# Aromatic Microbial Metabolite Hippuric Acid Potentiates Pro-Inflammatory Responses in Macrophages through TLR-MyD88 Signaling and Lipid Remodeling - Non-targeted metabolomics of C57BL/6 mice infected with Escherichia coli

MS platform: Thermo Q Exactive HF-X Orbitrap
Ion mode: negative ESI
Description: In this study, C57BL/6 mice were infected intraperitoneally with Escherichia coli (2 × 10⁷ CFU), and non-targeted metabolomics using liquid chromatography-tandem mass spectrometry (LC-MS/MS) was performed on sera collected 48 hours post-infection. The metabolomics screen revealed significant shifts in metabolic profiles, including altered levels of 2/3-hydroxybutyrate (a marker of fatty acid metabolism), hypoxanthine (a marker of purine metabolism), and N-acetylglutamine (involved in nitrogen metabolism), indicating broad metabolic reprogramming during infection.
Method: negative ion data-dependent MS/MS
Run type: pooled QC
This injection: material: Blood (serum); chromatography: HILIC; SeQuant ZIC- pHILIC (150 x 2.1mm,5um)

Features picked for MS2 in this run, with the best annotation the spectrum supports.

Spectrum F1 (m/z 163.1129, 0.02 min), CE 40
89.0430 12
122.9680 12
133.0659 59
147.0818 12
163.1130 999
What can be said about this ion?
C11H15O-; most likely C11H16O as [M-H]-. No structure assigned. (p = 0.94).
Assigned peaks: 133.0659 = C9H9O- (loss of C2H6) | 147.0818 = C10H11O- (loss of CH4) | 163.1130 = C11H15O- (precursor)
Candidates for C11H16O [M-H]-, with the chance of each: 35% 4-tert-Amylphenol, CCC(C)(C)c1ccc(O)cc1 | 4% 4-tert-Butyl-2-methylphenol, Cc1cc(C(C)(C)C)ccc1O | 61% something else

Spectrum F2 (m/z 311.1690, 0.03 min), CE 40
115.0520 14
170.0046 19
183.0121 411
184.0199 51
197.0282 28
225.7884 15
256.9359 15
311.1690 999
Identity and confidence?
C17H27O3S-; most likely C17H28O3S as [M-H]-. No structure assigned. (p = 0.99).
Assigned peaks: 183.0121 = C8H7O3S- | 184.0199 = C8H8O3S-• | 197.0282 = C9H9O3S- | 311.1690 = C17H27O3S- (precursor)
Candidates for C17H28O3S [M-H]-, with the chance of each: 13% 4-undecan-3-ylbenzenesulfonic acid, CCCCCCCCC(CC)c1ccc(S(=O)(=O)O)cc1 | 11% 4-undecan-6-ylbenzenesulfonic acid, CCCCCC(CCCCC)c1ccc(S(=O)(=O)O)cc1 | 7% C11-LAS, CCCCCCC(CCCC)c1ccc(S(=O)(=O)O)cc1 | 7% 4-undecan-2-ylbenzenesulfonic acid, CCCCCCCCCC(C)c1ccc(S(=O)(=O)O)cc1 | 62% something else

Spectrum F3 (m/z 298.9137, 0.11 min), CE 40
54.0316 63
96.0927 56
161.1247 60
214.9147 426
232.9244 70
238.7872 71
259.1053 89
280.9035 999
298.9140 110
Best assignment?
No confident match or formula.

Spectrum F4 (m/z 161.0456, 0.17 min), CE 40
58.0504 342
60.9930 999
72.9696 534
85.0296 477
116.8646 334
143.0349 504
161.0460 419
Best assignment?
Ion formula C6H9O5-; adduct and structure open. (p = 0.95).
Assigned peaks: 60.9930 = CHO3- | 85.0296 = C4H5O2- (loss of C2H4O3) | 143.0349 = C6H7O4- (loss of H2O) | 161.0460 = C6H9O5- (precursor)

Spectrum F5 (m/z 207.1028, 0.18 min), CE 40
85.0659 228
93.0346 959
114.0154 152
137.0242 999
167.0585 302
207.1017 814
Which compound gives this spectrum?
C12H15O3-; most likely C12H16O3 as [M-H]-. No structure assigned. Likely class: Benzene and substituted derivatives. (p = 0.97).
Assigned peaks: 85.0659 = C5H9O- | 93.0346 = C6H5O- | 137.0242 = C7H5O3- (loss of C5H10) | 207.1017 = C12H15O3- (precursor)
Candidates for C12H16O3 [M-H]-, with the chance of each: 32% Isoamyl salicylate, CC(C)CCOC(=O)c1ccccc1O | 21% Amyl salicylate, CCCCCOC(=O)c1ccccc1O | 4% 2-methylbutyl 2-hydroxybenzoate, CCC(C)COC(=O)c1ccccc1O | 43% something else

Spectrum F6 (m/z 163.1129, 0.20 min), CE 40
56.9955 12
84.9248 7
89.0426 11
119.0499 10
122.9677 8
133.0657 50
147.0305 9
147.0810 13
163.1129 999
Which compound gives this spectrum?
C11H15O-; most likely C11H16O as [M-H]-. No structure assigned. (p = 0.98).
Assigned peaks: 119.0499 = C8H7O- (loss of C3H8) | 133.0657 = C9H9O- (loss of C2H6) | 147.0810 = C10H11O- (loss of CH4) | 163.1129 = C11H15O- (precursor)
Candidates for C11H16O [M-H]-, with the chance of each: 19% 4-tert-Amylphenol, CCC(C)(C)c1ccc(O)cc1 | 13% 3-butan-2-yl-2-methylphenol, CCC(C)c1cccc(O)c1C | 10% 3-butan-2-yl-4-methylphenol, CCC(C)c1cc(O)ccc1C | 6% 4-butan-2-yl-3-methylphenol, CCC(C)c1ccc(O)cc1C | 52% something else

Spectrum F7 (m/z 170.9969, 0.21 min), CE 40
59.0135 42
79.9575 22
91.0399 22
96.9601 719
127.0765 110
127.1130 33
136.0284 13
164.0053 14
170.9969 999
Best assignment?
Ion formula C3H7O6S-; adduct and structure open. (p = 1.00).
Assigned peaks: 59.0135 = C2H3O2- | 96.9601 = HO4S- (loss of C3H6O2) | 170.9969 = C3H7O6S- (precursor)

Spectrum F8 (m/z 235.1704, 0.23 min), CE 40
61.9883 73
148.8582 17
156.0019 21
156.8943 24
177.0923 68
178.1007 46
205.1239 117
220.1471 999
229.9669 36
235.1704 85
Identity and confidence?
C15H23O2-; most likely C15H24O2 as [M-H]-. No structure assigned. (p = 0.99).
Assigned peaks: 177.0923 = C11H13O2- (loss of C4H10) | 205.1239 = C13H17O2- (loss of C2H6) | 220.1471 = C14H20O2-• | 235.1704 = C15H23O2- (precursor)
Candidates for C15H24O2 [M-H]-, with the chance of each: 30% 2,6-di-tert-butyl-4-methoxyphenol, COc1cc(C(C)(C)C)c(O)c(C(C)(C)C)c1 | 16% 2,5-Di-tert-butyl-4-methoxyphenol, COc1cc(C(C)(C)C)c(O)cc1C(C)(C)C | 54% something else
